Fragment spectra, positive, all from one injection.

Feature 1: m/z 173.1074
[173.1079,100%][C11H13N2+ (precursor)] [144.0685,17%][C9H8N2+•] [106.0661,7%][C7H8N+ (loss of C4H5N)] [103.0546,4%][C8H7+ (loss of C3H6N2)] [78.0347,4%][C5H4N+ (loss of C6H9N)] [91.0543,4%][C7H7+ (loss of C4H6N2)] [145.0900,4%] [143.0640,3%] [109.0996,3%] [110.1022,3%] [145.0696,3%] [157.0886,3%][C11H11N+•] [105.0446,2%][C6H5N2+ (loss of C5H8)] [131.0713,2%] [77.0380,2%][C6H5+ (loss of C5H8N2)] [171.0903,2%] [97.0781,2%] [132.0815,2%][C9H10N+ (loss of C2H3N)] [90.9748,2%] [104.0496,2%][C7H6N+ (loss of C4H7N)] [57.0334,1%] [118.0669,1%]
-> The ion is C11H13N2+. Confidence 0.99. tR 26.5 min.

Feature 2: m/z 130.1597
[88.1117,100%][C5H14N+ (loss of C3H6)] [130.1596,59%][C8H20N+ (precursor)] [46.0638,20%] [59.0604,9%] [60.0436,8%] [89.1142,7%] [83.0615,5%] [62.9980,3%] [84.0613,3%] [46.0283,3%] [47.0659,3%] [84.0781,3%] [97.0641,2%] [74.0974,2%] [62.9273,2%]
-> The ion is C8H20N+. Class: Organonitrogen compounds. Confidence 0.99. tR 26.4 min.

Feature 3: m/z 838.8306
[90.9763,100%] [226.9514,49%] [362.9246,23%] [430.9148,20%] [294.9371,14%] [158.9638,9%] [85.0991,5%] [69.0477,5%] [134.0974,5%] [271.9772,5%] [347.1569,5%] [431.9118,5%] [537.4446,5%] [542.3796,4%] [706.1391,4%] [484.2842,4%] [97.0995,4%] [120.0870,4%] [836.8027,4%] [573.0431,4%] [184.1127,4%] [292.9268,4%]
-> Unknown. tR 26.5 min.

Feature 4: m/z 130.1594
[88.1118,100%][C5H14N+ (loss of C3H6)] [130.1595,74%][C8H20N+ (precursor)] [59.0600,25%] [60.0441,17%] [46.0639,9%] [83.0588,8%] [57.0698,6%][C4H9+ (loss of C4H11N)] [86.0969,4%][C5H12N+ (loss of C3H8)] [89.1145,4%] [66.0329,2%] [87.0555,2%] [101.0726,2%] [57.0797,1%] [62.9269,1%]
-> The ion is C8H20N+. Confidence 0.99. tR 26.4 min.

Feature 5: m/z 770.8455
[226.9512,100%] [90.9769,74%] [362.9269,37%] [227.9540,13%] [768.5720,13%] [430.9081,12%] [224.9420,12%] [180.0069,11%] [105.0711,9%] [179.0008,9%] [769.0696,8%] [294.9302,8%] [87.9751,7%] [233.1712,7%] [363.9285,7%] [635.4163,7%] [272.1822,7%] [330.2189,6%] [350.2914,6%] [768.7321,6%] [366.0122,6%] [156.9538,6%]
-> No annotation. tR 26.4 min.

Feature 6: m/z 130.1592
[130.1592,100%][C8H20N+ (precursor)] [88.1121,99%][C5H14N+ (loss of C3H6)] [59.0595,36%] [46.0636,23%] [60.0433,12%] [89.1144,10%] [83.0610,6%] [90.0114,5%] [57.0693,4%][C4H9+ (loss of C4H11N)] [86.0957,4%][C5H12N+ (loss of C3H8)] [68.0489,3%] [62.9280,3%] [103.0537,3%]
-> The ion is C8H20N+. Class: Organonitrogen compounds. Confidence 0.99. tR 26.6 min.

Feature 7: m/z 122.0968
[122.0966,100%][C8H12N+ (precursor)] [79.0539,13%][C6H7+ (loss of C2H5N)] [106.0652,8%][C7H8N+ (loss of CH4)] [62.9276,4%] [105.0690,4%][C8H9+ (loss of NH3)] [93.0552,4%] [92.0536,3%] [107.0729,3%][C7H9N+•] [105.0598,3%] [63.0225,3%][C5H3+ (loss of C3H9N)]
-> Ion C8H12N+, likely [M+H]+ of C8H11N; structure open. Confidence 0.96. tR 26.5 min.
Possible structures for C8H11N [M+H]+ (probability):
2,5-Xylidine, Cc1ccc(C)c(N)c1, p=0.17
2,3-Xylidine, Cc1cccc(N)c1C, p=0.12
2,6-Xylidine, Cc1cccc(C)c1N, p=0.11
3,5-Xylidine, Cc1cc(C)cc(N)c1, p=0.07
2,4,6-Trimethylpyridine, Cc1cc(C)nc(C)c1, p=0.06
none of these, p=0.47

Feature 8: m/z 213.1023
[213.1023,100%][C13H13N2O+ (precursor)] [169.0758,48%][C11H9N2+ (loss of C2H4O)] [170.0837,26%][C11H10N2+•] [198.0797,23%][C12H10N2O+•] [144.0687,5%] [145.0842,5%] [144.0811,4%][C10H10N+ (loss of C3H3NO)] [171.0877,4%] [195.1122,3%] [155.0603,3%][C10H7N2+ (loss of C3H6O)] [95.0052,3%] [167.0715,3%] [117.0574,2%] [91.0537,2%] [128.0509,2%] [199.0794,2%] [120.0796,2%] [93.0596,2%] [130.0663,2%] [67.0414,2%] [99.0897,2%] [94.0614,2%]
-> Formula C13H12N2O, ion [M+H]+. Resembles Harmine (COc1ccc2c(c1)[nH]c1c(C)nccc12) but not peak for peak; possibly an isomer. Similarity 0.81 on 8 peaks. tR 26.5 min.

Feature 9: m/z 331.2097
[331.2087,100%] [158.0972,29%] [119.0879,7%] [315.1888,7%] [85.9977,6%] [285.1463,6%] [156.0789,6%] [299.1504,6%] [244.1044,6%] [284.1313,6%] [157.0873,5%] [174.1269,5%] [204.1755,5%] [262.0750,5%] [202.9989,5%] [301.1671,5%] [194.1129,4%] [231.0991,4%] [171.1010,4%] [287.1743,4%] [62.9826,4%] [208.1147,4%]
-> No annotation. tR 26.4 min.

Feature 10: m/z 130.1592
[88.1115,100%][C5H14N+ (loss of C3H6)] [130.1594,77%][C8H20N+ (precursor)] [59.0595,36%] [46.0638,23%] [60.0442,16%] [89.1149,12%] [57.0693,8%][C4H9+ (loss of C4H11N)] [86.0969,6%][C5H12N+ (loss of C3H8)] [83.0602,5%] [85.9967,4%] [87.0542,4%] [74.0954,3%] [84.0792,3%] [60.0577,2%] [90.0085,2%] [77.0381,2%] [93.0595,2%] [70.0779,2%] [128.0636,2%]
-> The ion is C8H20N+. Confidence 0.99. tR 26.4 min.

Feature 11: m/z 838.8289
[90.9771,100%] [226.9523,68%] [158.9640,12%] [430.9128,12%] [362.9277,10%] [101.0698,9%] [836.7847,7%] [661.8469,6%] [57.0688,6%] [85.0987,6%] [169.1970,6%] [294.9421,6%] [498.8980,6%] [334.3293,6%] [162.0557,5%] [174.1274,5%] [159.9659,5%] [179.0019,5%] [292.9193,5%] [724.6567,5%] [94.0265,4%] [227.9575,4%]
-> Unknown. tR 26.4 min.

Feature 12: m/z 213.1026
[213.1029,100%][C13H13N2O+ (precursor)] [198.0796,32%][C12H10N2O+•] [170.0835,28%][C11H10N2+•] [169.0763,20%][C11H9N2+ (loss of C2H4O)] [171.0872,5%] [199.0802,4%] [142.0659,3%][C10H8N+ (loss of C3H5NO)] [145.0790,3%] [118.0702,2%] [155.0627,2%] [144.0829,2%] [95.0400,2%] [79.0571,2%] [182.0916,2%] [67.0519,1%] [195.0909,1%] [154.0704,1%] [167.0715,1%] [89.0605,1%] [168.0683,1%] [144.0652,1%] [153.0439,1%]
-> Neutral formula C13H12N2O ([M+H]+); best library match Harmine, SMILES COc1ccc2c(c1)[nH]c1c(C)nccc12. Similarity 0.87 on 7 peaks. tR 26.5 min.

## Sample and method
Species: Pseudomonas aeruginosa
MS platform: timsTOF Pro
Material: bacterial cell pellet
Time: grown to OD600 about 2
Method: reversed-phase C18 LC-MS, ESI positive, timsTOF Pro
Strain: isolate ZG316717
Extract: methanol
Medium: LB medium
Study: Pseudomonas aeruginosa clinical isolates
